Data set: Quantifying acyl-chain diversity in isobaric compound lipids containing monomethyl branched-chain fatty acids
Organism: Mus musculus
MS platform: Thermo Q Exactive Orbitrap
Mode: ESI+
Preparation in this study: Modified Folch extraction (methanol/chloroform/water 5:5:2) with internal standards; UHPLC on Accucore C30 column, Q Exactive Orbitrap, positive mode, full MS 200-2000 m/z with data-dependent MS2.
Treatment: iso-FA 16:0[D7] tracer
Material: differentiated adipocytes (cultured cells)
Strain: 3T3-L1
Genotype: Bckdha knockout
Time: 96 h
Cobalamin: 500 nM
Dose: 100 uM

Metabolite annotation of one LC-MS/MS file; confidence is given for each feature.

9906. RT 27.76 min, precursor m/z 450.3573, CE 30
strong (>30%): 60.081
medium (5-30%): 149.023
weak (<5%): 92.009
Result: Fragments: 149.023 C8H5O3+, 60.081 C3H10N+. Composition C27H48NO4+; not identified further. Confidence 0.97.

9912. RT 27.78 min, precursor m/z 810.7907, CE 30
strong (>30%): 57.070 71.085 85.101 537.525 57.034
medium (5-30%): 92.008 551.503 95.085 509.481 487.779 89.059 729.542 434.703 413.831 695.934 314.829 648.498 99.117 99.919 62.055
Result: Tentative composition C51H104NO5+.

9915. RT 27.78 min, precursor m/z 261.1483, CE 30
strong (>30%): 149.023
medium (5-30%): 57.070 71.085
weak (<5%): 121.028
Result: Composition C16H21O3+; not identified further. Confidence 1.00.

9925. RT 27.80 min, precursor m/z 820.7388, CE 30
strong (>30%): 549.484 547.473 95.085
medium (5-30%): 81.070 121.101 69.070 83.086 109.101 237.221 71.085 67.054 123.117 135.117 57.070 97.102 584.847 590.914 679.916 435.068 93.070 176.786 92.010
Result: Lipid: TG 48:2 (C51H94O6, [M+NH4]+).

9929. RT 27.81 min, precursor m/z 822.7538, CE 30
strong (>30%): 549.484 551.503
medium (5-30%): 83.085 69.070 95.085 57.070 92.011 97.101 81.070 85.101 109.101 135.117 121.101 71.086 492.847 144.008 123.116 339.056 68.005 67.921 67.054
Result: Lipid: TG 48:1 (C51H96O6, [M+NH4]+).

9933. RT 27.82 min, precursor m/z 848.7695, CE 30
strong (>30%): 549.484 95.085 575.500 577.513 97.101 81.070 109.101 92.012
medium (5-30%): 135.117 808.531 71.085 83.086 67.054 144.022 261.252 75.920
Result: Likely formula C53H98O6 ([M+NH4]+, ion C53H102NO6+). Likely class: Glycerolipids. Confidence 0.92.

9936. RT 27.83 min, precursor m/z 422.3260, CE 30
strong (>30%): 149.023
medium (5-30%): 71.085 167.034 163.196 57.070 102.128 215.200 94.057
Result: Main product ions: 215.200 C13H27O2+, 167.034 C8H7O4+, 149.023 C8H5O3+, 71.085 C5H11+, 57.070 C4H9+. Likely formula C25H40O4 ([M+NH4]+, ion C25H44NO4+). Likely class: Benzene and substituted derivatives. Confidence 0.93.

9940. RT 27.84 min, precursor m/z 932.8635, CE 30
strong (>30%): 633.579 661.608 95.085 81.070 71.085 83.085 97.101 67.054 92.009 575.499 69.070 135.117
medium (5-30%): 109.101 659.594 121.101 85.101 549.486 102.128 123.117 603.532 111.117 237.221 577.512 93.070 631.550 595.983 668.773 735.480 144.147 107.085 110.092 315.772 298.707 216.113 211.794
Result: Composition C59H114NO6+; not identified further. Confidence 1.00.

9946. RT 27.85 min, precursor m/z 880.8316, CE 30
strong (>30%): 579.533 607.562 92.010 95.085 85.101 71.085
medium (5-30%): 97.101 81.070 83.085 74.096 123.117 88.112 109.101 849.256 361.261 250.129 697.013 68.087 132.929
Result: Composition C55H110NO6+; not identified further. Likely class: Glycerolipids. Confidence 1.00.

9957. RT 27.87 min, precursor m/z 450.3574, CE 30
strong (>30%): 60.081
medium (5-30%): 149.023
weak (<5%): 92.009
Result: Composition C27H48NO4+; not identified further. Confidence 0.97.

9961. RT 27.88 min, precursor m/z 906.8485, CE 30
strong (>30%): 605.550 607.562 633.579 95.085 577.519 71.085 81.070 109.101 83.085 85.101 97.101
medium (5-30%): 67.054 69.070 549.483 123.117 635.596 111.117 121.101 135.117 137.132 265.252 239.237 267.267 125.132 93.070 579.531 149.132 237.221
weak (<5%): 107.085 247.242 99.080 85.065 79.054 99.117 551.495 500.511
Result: [M+NH4]+ of TG 54:1, C57H108O6 (rule-based lipid annotation).

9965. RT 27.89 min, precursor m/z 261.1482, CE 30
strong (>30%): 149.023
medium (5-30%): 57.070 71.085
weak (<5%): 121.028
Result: Composition C16H21O3+; not identified further. Likely class: Benzene and substituted derivatives. Confidence 1.00.

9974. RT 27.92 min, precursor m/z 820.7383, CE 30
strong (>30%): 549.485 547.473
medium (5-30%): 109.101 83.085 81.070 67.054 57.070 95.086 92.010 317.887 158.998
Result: Main product ions: 549.485 C35H65O4+, 547.473 C35H63O4+, 109.101 C8H13+, 83.085 C6H11+, 81.070 C6H9+, 67.054 C5H7+. triacylglycerol; TG 48:2; C51H94O6; [M+NH4]+.

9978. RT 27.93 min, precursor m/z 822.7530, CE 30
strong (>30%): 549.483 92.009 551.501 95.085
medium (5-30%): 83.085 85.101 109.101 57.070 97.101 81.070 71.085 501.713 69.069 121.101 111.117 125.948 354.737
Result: Peaks explained: 551.501 C35H67O4+, 95.085 C7H11+, 83.085 C6H11+. [M+NH4]+ of TG 48:1, C51H96O6 (rule-based lipid annotation).

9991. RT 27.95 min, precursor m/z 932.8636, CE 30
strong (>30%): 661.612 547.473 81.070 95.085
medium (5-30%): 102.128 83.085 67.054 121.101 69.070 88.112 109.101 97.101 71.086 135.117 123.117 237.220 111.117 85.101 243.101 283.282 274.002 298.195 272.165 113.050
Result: Composition C59H114NO6+; not identified further. Confidence 0.99.

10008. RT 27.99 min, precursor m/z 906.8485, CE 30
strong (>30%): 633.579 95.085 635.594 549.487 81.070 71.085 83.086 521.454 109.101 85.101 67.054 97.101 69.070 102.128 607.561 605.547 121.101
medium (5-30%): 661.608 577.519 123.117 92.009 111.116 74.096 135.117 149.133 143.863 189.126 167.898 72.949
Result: Composition C57H112NO6+; not identified further. Confidence 0.97.

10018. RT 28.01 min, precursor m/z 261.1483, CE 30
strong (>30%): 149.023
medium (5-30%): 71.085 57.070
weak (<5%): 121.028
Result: Fragments: 149.023 C8H5O3+, 71.085 C5H11+. Composition C16H21O3+; not identified further. Likely class: Benzene and substituted derivatives. Confidence 1.00.

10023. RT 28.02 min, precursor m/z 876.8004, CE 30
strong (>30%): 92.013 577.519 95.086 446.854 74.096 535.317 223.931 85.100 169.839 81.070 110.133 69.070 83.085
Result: Assigned ions: 577.519 C37H69O4+, 95.086 C7H11+. Composition C55H106NO6+; not identified further. Confidence 0.91.
